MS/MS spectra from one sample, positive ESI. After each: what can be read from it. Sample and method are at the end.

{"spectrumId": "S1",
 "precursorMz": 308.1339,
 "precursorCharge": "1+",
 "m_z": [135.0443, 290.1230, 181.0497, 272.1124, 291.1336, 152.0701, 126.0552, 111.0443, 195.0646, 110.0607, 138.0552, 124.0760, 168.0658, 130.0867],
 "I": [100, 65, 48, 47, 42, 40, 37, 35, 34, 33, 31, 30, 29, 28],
 "annotation": ["C8H7O2+ (C4H15NO6 lost)", "", "C9H9O4+ (C3H13NO4 lost)", "", "", "C8H10NO2+ (C4H12O6 lost)", "C6H8NO2+ (C6H14O6 lost)", "C6H7O2+ (C6H15NO6 lost)", "C10H11O4+ (C2H11NO4 lost)", "C6H8NO+ (C6H14O7 lost)", "C7H8NO2+ (C5H14O6 lost)", "C7H10NO+ (C5H12O7 lost)", "C8H10NO3+ (C4H12O5 lost)", "C6H12NO2+ (C6H10O6 lost)"]}
Assignment: Likely formula C12H21NO8 ([M+H]+, ion C12H22NO8+). Elutes at 0.9 min.

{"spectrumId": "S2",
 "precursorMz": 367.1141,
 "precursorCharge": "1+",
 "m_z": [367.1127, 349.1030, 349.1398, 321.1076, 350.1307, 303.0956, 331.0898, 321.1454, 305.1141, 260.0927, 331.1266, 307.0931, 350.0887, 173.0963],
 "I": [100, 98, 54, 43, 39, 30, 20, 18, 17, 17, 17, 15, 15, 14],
 "annotation": ["precursor", "C16H17N2O7+ (H2O lost)", "", "", "", "C12H17NO8+•", "", "", "C15H17N2O5+ (CH2O3 lost)", "C14H14NO4+ (C2H5NO4 lost)", "", "C14H15N2O6+ (C2H4O2 lost)", "C16H16NO8+ (NH3 lost)", "C12H13O+ (C4H6N2O7 lost)"]}
Assignment: Ion formula C16H19N2O8+; adduct and structure open. Elutes at 1.1 min.

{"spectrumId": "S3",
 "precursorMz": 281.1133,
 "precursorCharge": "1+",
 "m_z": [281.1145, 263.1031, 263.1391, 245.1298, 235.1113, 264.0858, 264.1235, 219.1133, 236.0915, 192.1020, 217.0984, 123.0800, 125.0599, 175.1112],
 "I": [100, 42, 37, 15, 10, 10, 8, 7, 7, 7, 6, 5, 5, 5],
 "annotation": ["precursor", "C13H15N2O4+ (H2O lost)", "", "", "", "", "", "C12H15N2O2+ (CH2O3 lost)", "C12H14NO4+ (CH3NO lost)", "C11H14NO2+ (C2H3NO3 lost)", "C12H13N2O2+ (CH2O2 + H2O lost)", "C8H11O+ (C5H6N2O4 lost)", "C7H9O2+ (C6H8N2O3 lost)", "C12H15O+ (CH2N2O4 lost)"]}
Assignment: Ion formula C13H17N2O5+; adduct and structure open. Elutes at 1.2 min.

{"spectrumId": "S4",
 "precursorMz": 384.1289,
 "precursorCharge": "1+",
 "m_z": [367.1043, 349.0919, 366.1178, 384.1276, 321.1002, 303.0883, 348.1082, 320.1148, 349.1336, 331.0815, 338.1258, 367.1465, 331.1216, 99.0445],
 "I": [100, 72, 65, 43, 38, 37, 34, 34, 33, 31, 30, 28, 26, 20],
 "annotation": ["C17H19O9+ (NH3 lost)", "C17H17O8+ (H2O + NH3 lost)", "", "precursor", "", "", "C17H18NO7+ (2 H2O lost)", "", "", "C17H15O7+ (2 H2O + NH3 lost)", "", "", "", "C5H7O2+"]}
Assignment: Ion formula C17H22NO9+; adduct and structure open. Elutes at 1.9 min.

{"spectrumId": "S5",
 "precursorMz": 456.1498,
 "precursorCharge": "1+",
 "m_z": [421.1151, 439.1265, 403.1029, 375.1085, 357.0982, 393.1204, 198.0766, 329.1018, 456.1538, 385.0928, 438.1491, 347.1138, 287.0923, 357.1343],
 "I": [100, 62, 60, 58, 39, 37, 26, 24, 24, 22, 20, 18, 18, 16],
 "annotation": ["C20H21O10+ (H2O + NH3 lost)", "", "C20H19O9+ (2 H2O + NH3 lost)", "C19H19O8+ (CH7NO3 lost)", "C19H17O7+ (CH9NO4 lost)", "", "C9H12NO4+", "C18H17O6+ (C2H9NO5 lost)", "precursor", "C20H17O8+ (H9NO3 lost)", "", "C18H19O7+ (C2H7NO4 lost)", "C16H15O5+ (C4H11NO6 lost)", ""]}
Assignment: Ion formula C20H26NO11+; adduct and structure open. Elutes at 2.0 min.

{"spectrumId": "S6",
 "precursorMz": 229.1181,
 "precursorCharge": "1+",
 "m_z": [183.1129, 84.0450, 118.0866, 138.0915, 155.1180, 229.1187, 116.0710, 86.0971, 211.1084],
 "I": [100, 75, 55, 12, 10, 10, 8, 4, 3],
 "annotation": ["C9H15N2O2+ (CH2O2 lost)", "C4H6NO+ (C6H11NO3 lost)", "C5H12NO2+ (C5H5NO2 lost)", "C8H12NO+ (C2H5NO3 lost)", "C8H15N2O+ (C2H2O3 lost)", "precursor", "C5H10NO2+ (C5H7NO2 lost)", "C5H12N+ (C5H5NO4 lost)", "C10H15N2O3+ (H2O lost)"]}
Assignment: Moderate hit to Pyroglutamylvaline, CC(C)C(NC(=O)C1CCC(=O)N1)C(=O)O; C10H16N2O4 as [M+H]+. The formula is firmer than the structure. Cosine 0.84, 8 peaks. Elutes at 2.4 min.

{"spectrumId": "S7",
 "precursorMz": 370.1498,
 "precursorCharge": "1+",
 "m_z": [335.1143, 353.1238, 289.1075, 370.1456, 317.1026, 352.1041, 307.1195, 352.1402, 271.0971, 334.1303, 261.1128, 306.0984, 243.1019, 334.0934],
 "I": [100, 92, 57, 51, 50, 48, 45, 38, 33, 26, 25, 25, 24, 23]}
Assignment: Unassigned. Elutes at 3.1 min.

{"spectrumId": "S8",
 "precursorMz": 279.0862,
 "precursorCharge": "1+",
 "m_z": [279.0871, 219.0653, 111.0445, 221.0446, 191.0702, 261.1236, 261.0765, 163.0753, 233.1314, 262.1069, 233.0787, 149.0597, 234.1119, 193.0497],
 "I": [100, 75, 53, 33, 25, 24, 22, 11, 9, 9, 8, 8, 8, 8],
 "annotation": ["precursor", "C12H11O4+ (C2H4O2 lost)", "C6H7O2+ (C8H8O4 lost)", "C11H9O5+ (C3H6O lost)", "C11H11O3+ (C3H4O3 lost)", "", "C14H13O5+ (H2O lost)", "C10H11O2+ (C4H4O4 lost)", "", "", "", "C9H9O2+ (C5H6O4 lost)", "", "C10H9O4+ (C4H6O2 lost)"]}
Assignment: Ion formula C14H15O6+; adduct and structure open. Elutes at 3.1 min.

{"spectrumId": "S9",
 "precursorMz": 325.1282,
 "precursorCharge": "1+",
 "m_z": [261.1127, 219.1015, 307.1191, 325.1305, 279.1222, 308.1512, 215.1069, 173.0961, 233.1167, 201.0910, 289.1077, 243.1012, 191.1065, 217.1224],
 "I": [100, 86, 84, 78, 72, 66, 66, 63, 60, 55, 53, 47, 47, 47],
 "annotation": ["C15H17O4+ (CH2O2 + H2O lost)", "C13H15O3+ (C3H6O4 lost)", "C16H19O6+ (H2O lost)", "precursor", "", "", "C14H15O2+ (C2H6O5 lost)", "C12H13O+ (C4H8O6 lost)", "", "C13H13O2+ (C3H8O5 lost)", "C16H17O5+ (2 H2O lost)", "C15H15O3+ (CH6O4 lost)", "C12H15O2+ (C4H6O5 lost)", "C14H17O2+ (C2H4O5 lost)"]}
Assignment: Ion formula C16H21O7+; adduct and structure open. Elutes at 4.6 min.

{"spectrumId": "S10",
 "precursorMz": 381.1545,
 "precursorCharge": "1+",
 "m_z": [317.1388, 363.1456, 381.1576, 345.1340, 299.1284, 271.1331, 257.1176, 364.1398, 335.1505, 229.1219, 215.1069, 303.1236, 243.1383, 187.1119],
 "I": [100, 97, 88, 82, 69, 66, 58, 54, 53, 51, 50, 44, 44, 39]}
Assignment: Unassigned. Elutes at 4.6 min.

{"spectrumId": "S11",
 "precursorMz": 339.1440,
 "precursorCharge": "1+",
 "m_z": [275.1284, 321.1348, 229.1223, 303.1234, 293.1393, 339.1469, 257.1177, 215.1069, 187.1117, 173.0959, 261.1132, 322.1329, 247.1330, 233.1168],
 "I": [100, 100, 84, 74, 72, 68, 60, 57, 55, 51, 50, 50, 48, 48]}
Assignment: No confident match or formula. Elutes at 4.8 min.

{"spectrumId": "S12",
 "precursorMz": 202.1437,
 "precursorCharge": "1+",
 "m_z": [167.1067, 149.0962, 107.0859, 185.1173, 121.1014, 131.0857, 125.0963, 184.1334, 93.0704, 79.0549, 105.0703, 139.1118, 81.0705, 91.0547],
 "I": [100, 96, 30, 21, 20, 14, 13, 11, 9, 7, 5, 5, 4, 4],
 "annotation": ["C10H15O2+ (H2O + NH3 lost)", "C10H13O+ (2 H2O + NH3 lost)", "C8H11+ (C2H9NO3 lost)", "", "C9H13+ (CH7NO3 lost)", "C10H11+ (H9NO3 lost)", "C8H13O+ (C2H7NO2 lost)", "", "C7H9+ (C3H11NO3 lost)", "C6H7+ (C4H13NO3 lost)", "C8H9+ (C2H11NO3 lost)", "", "C6H9+ (C4H11NO3 lost)", "C7H7+ (C3H13NO3 lost)"]}
Assignment: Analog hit: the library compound | CC(C)(O)C1CC=C(CCO)C(O)C1 | [M+NH4]+ | delta -16.0313 | -CH4. So [M+NH4]+ of C10H16O3. The link is tentative. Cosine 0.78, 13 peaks. Elutes at 4.9 min.

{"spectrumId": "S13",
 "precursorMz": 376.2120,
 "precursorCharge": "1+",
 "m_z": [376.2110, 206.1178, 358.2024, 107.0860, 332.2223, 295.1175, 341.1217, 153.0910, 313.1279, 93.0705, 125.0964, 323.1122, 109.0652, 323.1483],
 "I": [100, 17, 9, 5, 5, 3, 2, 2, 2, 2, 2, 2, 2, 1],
 "annotation": ["precursor", "C12H16NO2+ (C9H14O3 lost)", "C21H28NO4+ (H2O lost)", "C8H11+", "C20H30NO3+ (CO2 lost)", "", "", "C9H13O2+", "", "C7H9+", "C8H13O+", "", "C7H9O+", ""]}
Assignment: Likely formula C21H29NO5 ([M+H]+, ion C21H30NO5+). Elutes at 5.0 min.

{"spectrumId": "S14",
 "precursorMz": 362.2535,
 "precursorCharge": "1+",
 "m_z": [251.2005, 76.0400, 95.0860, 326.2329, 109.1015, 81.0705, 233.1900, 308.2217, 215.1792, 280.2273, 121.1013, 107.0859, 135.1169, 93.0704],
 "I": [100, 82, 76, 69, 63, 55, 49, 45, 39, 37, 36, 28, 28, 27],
 "annotation": ["C16H27O2+ (C2H9NO4 lost)", "C2H6NO2+", "C7H11+", "C18H32NO4+ (2 H2O lost)", "C8H13+", "C6H9+", "C16H25O+ (C2H11NO5 lost)", "C18H30NO3+ (3 H2O lost)", "C16H23+ (C2H13NO6 lost)", "C17H30NO2+ (CH6O4 lost)", "C9H13+", "C8H11+", "C10H15+", "C7H9+"]}
Assignment: Likely formula C18H35NO6 ([M+H]+, ion C18H36NO6+). Elutes at 5.5 min.
Ranked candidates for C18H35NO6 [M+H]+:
  O=C(O)CNC(=O)CCCCCCCC(O)C(O)CCCCCCO (in silico), p=16%
  not listed, p=84%

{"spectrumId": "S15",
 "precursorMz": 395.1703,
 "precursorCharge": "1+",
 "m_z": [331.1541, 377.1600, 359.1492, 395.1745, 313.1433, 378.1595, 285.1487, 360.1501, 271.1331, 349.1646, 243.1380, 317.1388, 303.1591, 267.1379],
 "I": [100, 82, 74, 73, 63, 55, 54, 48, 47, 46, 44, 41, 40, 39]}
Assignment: Not annotated. Elutes at 5.6 min.

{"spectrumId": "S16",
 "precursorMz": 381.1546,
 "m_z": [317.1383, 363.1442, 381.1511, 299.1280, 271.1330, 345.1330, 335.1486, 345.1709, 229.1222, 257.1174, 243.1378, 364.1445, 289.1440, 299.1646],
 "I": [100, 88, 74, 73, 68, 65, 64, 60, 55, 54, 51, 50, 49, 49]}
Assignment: Unassigned. Elutes at 5.6 min.

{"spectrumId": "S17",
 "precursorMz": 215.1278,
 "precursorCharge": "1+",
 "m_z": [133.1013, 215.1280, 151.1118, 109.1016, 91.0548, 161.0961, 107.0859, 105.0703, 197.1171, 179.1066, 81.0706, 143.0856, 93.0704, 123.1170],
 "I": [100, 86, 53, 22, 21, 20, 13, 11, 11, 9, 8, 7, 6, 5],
 "annotation": ["C10H13+ (CH6O4 lost)", "precursor", "C10H15O+ (CH2O2 + H2O lost)", "C8H13+ (C3H6O4 lost)", "C7H7+ (C4H12O4 lost)", "", "C8H11+ (C3H8O4 lost)", "C8H9+ (C3H10O4 lost)", "", "", "C6H9+ (C5H10O4 lost)", "", "C7H9+ (C4H10O4 lost)", "C9H15+ (C2H4O4 lost)"]}
Assignment: [M+H]+ of C11H18O4. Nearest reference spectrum 2-Undecenedioic acid, O=C(O)C=CCCCCCCCC(=O)O; the fit is partial, so an isomer is as likely. Belongs to Lipids and lipid-like molecules > Fatty Acyls. Elutes at 6.0 min.

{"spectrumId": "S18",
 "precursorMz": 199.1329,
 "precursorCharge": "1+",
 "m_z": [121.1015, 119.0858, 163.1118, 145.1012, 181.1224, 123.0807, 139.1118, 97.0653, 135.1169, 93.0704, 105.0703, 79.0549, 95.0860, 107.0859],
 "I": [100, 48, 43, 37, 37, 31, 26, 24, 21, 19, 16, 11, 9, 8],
 "annotation": ["C9H13+ (C2H6O3 lost)", "C9H11+ (C2H8O3 lost)", "C11H15O+ (2 H2O lost)", "C11H13+ (3 H2O lost)", "C11H17O2+ (H2O lost)", "C8H11O+ (C3H8O2 lost)", "C9H15O+ (C2H4O2 lost)", "C6H9O+ (C5H10O2 lost)", "C10H15+ (CH2O2 + H2O lost)", "C7H9+ (C4H10O3 lost)", "C8H9+ (C3H10O3 lost)", "C6H7+ (C5H12O3 lost)", "C7H11+ (C4H8O3 lost)", "C8H11+ (C3H8O3 lost)"]}
Assignment: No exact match. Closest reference: 7-methylidene-10-oxo-4-propan-2-ylundec-5-enoic acid, C=C(C=CC(CCC(=O)O)C(C)C)CCC(C)=O ([M+H]+ 253.1798), shifted by -54.0470 (-C4H6). That gives C11H18O3 ([M+H]+). Treat the relationship as a lead only. Elutes at 6.0 min.

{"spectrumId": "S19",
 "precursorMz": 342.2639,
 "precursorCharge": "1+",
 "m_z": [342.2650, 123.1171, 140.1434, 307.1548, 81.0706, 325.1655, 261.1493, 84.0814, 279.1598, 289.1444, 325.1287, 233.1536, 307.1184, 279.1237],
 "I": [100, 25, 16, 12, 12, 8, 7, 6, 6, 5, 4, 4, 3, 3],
 "annotation": ["precursor", "C9H15+", "C9H18N+", "", "C6H9+", "", "", "C5H10N+", "", "", "", "", "", ""]}
Assignment: Ion formula C19H36NO4+; adduct and structure open. Likely class: Fatty Acyls. Elutes at 6.3 min.

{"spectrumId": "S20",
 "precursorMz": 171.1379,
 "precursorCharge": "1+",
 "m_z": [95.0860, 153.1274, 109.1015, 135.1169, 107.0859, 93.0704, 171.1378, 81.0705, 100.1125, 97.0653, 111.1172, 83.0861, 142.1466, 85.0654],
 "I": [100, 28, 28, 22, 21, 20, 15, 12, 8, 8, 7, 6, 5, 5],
 "annotation": ["C7H11+ (C3H8O2 lost)", "C10H17O+ (H2O lost)", "C8H13+ (C2H6O2 lost)", "C10H15+ (2 H2O lost)", "C8H11+ (C2H8O2 lost)", "C7H9+ (C3H10O2 lost)", "precursor", "C6H9+ (C4H10O2 lost)", "", "C6H9O+ (C4H10O lost)", "C8H15+ (C2H4O2 lost)", "C6H11+ (C4H8O2 lost)", "", "C5H9O+ (C5H10O lost)"]}
Assignment: Likely formula C10H18O2 ([M+H]+, ion C10H19O2+). Elutes at 6.3 min.
Ranked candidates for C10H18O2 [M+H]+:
  3-propan-2-ylheptane-2,6-dione, CC(=O)CCC(C(C)=O)C(C)C, p=18%
  delta-Decalactone, CCCCCC1CCCC(=O)O1, p=8%
  decane-2,9-dione, CC(=O)CCCCCCC(C)=O, p=4%
  not listed, p=70%

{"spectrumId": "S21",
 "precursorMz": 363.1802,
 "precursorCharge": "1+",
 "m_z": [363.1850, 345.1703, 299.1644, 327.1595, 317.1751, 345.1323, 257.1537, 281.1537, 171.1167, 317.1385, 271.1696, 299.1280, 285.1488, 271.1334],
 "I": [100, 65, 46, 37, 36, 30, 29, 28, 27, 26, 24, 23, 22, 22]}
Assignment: Not annotated. Elutes at 6.4 min.

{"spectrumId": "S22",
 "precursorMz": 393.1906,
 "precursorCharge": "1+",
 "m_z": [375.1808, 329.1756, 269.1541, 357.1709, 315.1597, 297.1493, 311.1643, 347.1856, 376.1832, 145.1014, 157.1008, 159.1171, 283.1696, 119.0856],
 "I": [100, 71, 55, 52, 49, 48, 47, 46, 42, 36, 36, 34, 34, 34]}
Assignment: No confident match or formula. Elutes at 7.1 min.

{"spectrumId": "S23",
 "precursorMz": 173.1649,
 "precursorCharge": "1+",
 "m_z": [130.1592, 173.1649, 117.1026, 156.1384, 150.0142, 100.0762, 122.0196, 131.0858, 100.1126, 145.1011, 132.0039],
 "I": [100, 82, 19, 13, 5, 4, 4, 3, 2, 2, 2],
 "annotation": ["C8H20N+ (HNCO lost)", "precursor", "C5H13N2O+ (C4H8 lost)", "C9H18NO+ (NH3 lost)", "", "C5H10NO+ (C4H11N lost)", "", "", "", "", ""]}
Assignment: Likely formula C9H20N2O ([M+H]+, ion C9H21N2O+). Likely class: Organic carbonic acids and derivatives. Elutes at 7.2 min.
Ranked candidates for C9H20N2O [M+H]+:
  1,1-dibutylurea, CCCCN(CCCC)C(N)=O, p=46%
  not listed, p=54%

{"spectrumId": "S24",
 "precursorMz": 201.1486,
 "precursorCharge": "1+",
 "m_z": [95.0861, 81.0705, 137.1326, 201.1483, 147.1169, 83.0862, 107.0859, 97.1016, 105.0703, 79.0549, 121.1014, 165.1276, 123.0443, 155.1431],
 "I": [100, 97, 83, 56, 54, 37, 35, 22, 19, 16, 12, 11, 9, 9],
 "annotation": ["C7H11+ (C4H10O3 lost)", "C6H9+ (C5H12O3 lost)", "C10H17+ (CH2O2 + H2O lost)", "precursor", "C11H15+ (3 H2O lost)", "C6H11+ (C5H10O3 lost)", "C8H11+ (C3H10O3 lost)", "C7H13+ (C4H8O3 lost)", "C8H9+ (C3H12O3 lost)", "C6H7+ (C5H14O3 lost)", "C9H13+ (C2H8O3 lost)", "C11H17O+ (2 H2O lost)", "", "C10H19O+ (CH2O2 lost)"]}
Assignment: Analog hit: Brassylic acid | O=C(O)CCCCCCCCCCCC(=O)O | [M+H-H2O]+ | delta -26.0157 | -C2H2. Ion formula C11H21O3+. The formula is firmer than the structure. Elutes at 7.3 min.

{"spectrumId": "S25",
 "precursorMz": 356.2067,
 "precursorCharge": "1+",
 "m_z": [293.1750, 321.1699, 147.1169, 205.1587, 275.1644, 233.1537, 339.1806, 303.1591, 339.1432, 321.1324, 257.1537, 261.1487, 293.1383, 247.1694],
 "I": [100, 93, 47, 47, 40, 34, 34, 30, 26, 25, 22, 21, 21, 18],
 "annotation": ["C17H25O4+ (CH5NO2 lost)", "C18H25O5+ (H2O + NH3 lost)", "C11H15+", "C14H21O+ (C4H9NO5 lost)", "C17H23O3+ (CH7NO3 lost)", "C15H21O2+ (C3H9NO4 lost)", "C18H27O6+ (NH3 lost)", "C18H23O4+ (2 H2O + NH3 lost)", "", "", "C17H21O2+ (CH9NO4 lost)", "C16H21O3+ (C2H9NO3 lost)", "C16H21O5+ (C2H9NO lost)", "C16H23O2+ (C2H7NO4 lost)"]}
Assignment: Likely formula C18H26O6 ([M+NH4]+, ion C18H30NO6+). Elutes at 7.3 min.

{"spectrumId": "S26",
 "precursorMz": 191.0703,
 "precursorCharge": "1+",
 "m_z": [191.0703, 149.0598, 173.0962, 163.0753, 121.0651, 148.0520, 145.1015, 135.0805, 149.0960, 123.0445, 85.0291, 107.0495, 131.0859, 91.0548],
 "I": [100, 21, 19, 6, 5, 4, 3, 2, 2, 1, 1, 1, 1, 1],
 "annotation": ["precursor", "C9H9O2+ (C2H2O lost)", "", "C10H11O2+ (CO lost)", "C8H9O+ (C3H2O2 lost)", "C9H8O2+•", "", "C9H11O+ (C2O2 lost)", "", "C7H7O2+ (C4H4O lost)", "C4H5O2+ (C7H6O lost)", "C7H7O+ (C4H4O2 lost)", "", "C7H7+ (C4H4O3 lost)"]}
Assignment: Ion formula C11H11O3+; adduct and structure open. Elutes at 7.4 min.

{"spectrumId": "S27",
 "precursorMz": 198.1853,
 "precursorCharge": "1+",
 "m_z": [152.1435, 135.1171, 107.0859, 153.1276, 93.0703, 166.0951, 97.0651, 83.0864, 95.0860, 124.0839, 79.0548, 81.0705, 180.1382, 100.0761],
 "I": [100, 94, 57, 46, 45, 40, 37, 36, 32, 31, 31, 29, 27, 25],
 "annotation": ["C10H18N+ (C2H6O lost)", "C10H15+ (C2H9NO lost)", "C8H11+ (C4H13NO lost)", "C10H17O+ (C2H7N lost)", "C7H9+ (C5H15NO lost)", "", "C6H9O+ (C6H15N lost)", "C6H11+ (C6H13NO lost)", "C7H11+ (C5H13NO lost)", "", "C6H7+ (C6H17NO lost)", "C6H9+ (C6H15NO lost)", "", "C5H10NO+ (C7H14 lost)"]}
Assignment: Likely formula C12H23NO ([M+H]+, ion C12H24NO+). Elutes at 7.4 min.

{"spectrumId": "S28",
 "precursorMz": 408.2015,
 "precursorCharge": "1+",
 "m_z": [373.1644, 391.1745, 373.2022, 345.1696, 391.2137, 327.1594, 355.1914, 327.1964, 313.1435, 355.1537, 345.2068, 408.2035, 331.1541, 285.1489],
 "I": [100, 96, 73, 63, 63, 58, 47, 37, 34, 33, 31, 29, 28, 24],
 "annotation": ["C21H25O6+ (H2O + NH3 lost)", "", "", "C20H25O5+ (CH5NO2 lost)", "", "C20H23O4+ (CH7NO3 lost)", "", "", "C19H21O4+ (C2H9NO3 lost)", "C21H23O5+ (2 H2O + NH3 lost)", "", "precursor", "C19H23O5+ (C2H7NO2 lost)", "C18H21O3+ (C3H9NO4 lost)"]}
Assignment: Likely formula C21H26O7 ([M+NH4]+, ion C21H30NO7+). Elutes at 7.6 min.

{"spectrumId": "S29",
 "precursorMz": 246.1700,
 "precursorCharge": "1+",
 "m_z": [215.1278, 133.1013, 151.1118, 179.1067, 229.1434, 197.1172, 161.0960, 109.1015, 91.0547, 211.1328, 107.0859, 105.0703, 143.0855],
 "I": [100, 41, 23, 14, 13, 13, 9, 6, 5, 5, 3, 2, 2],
 "annotation": ["C11H19O4+ (CH5N lost)", "C10H13+ (C2H11NO4 lost)", "C10H15O+ (C2H9NO3 lost)", "C11H15O2+ (CH9NO2 lost)", "C12H21O4+ (NH3 lost)", "C11H17O3+ (CH7NO lost)", "C11H13O+ (CH11NO3 lost)", "C8H13+ (C4H11NO4 lost)", "C7H7+ (C5H17NO4 lost)", "C12H19O3+ (H2O + NH3 lost)", "", "", ""]}
Assignment: Ion formula C12H24NO4+; adduct and structure open. Elutes at 7.9 min.

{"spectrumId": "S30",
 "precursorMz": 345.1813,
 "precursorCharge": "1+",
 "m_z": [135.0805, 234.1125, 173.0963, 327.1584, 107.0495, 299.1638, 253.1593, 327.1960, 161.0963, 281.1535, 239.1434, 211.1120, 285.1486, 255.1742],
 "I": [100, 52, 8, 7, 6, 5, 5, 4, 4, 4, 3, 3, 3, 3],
 "annotation": ["C9H11O+", "C13H16NO3+ (C6H9NO lost)", "C12H13O+ (C7H12N2O3 lost)", "", "C7H7O+", "", "C18H21O+ (CH4N2O3 lost)", "", "", "", "", "", "", ""]}
Assignment: Ion formula C19H25N2O4+; adduct and structure open. Elutes at 8.1 min.

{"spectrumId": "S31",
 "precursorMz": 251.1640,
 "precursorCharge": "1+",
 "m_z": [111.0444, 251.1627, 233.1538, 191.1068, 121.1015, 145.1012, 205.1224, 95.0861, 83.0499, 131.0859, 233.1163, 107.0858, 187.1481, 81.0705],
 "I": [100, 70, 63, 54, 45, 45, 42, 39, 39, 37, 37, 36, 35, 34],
 "annotation": ["C6H7O2+ (C9H16O lost)", "precursor", "C15H21O2+ (H2O lost)", "", "C9H13+ (C6H10O3 lost)", "C11H13+ (C4H10O3 lost)", "", "C7H11+ (C8H12O3 lost)", "", "C10H11+ (C5H12O3 lost)", "", "C8H11+ (C7H12O3 lost)", "C14H19+ (CH2O2 + H2O lost)", "C6H9+ (C9H14O3 lost)"]}
Assignment: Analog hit: 7alpha-Hydroxydehydrocostus lactone | C=C1CCC2(O)C(=C)C(=O)OC2C2C(=C)CCC12 | [M+H]+ | delta +4.0313 | +H4. Ion C15H23O3+, neutral C15H22O3. The link is tentative. Elutes at 8.1 min.

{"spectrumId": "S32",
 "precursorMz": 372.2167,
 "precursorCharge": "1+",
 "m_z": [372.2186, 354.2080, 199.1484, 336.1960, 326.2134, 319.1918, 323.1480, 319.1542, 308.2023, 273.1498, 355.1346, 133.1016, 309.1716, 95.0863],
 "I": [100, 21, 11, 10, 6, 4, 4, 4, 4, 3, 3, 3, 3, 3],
 "annotation": ["precursor", "C22H28NO3+ (H2O lost)", "C15H19+ (C7H11NO4 lost)", "C22H26NO2+ (2 H2O lost)", "", "C19H27O4+ (C3H3N lost)", "", "", "C21H26NO+ (CH2O2 + H2O lost)", "C17H21O3+ (C5H9NO lost)", "", "C10H13+", "", "C7H11+"]}
Assignment: Ion formula C22H30NO4+; adduct and structure open. Elutes at 8.2 min.

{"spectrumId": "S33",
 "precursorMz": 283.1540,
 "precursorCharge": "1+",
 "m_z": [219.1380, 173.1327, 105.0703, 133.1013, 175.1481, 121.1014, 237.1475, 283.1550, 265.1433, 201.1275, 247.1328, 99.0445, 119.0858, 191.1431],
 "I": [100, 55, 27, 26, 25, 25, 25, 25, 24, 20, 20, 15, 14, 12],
 "annotation": ["C14H19O2+ (CH2O2 + H2O lost)", "C13H17+ (C2H6O5 lost)", "C8H9+ (C7H14O5 lost)", "C10H13+ (C5H10O5 lost)", "", "C9H13+ (C6H10O5 lost)", "", "precursor", "C15H21O4+ (H2O lost)", "C14H17O+ (CH6O4 lost)", "C15H19O3+ (2 H2O lost)", "", "C9H11+ (C6H12O5 lost)", "C13H19O+ (C2H4O4 lost)"]}
Assignment: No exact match. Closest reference: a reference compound, CC(C(=O)O)=C1CCC2(C)CCC(=O)C(C)C2C1=O ([M+H]+ 265.1434), shifted by +18.0106 (+H2O). That gives C15H23O5+. Treat the relationship as a lead only. Elutes at 8.4 min.

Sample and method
Source given for the study: environmental samples
Acquired on: Q Exactive
Preparation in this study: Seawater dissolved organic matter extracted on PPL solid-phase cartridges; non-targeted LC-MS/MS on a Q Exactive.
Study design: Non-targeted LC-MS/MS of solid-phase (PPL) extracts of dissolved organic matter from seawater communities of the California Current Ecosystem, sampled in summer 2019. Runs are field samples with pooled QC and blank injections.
Extract: PPL solid-phase extraction
Setting: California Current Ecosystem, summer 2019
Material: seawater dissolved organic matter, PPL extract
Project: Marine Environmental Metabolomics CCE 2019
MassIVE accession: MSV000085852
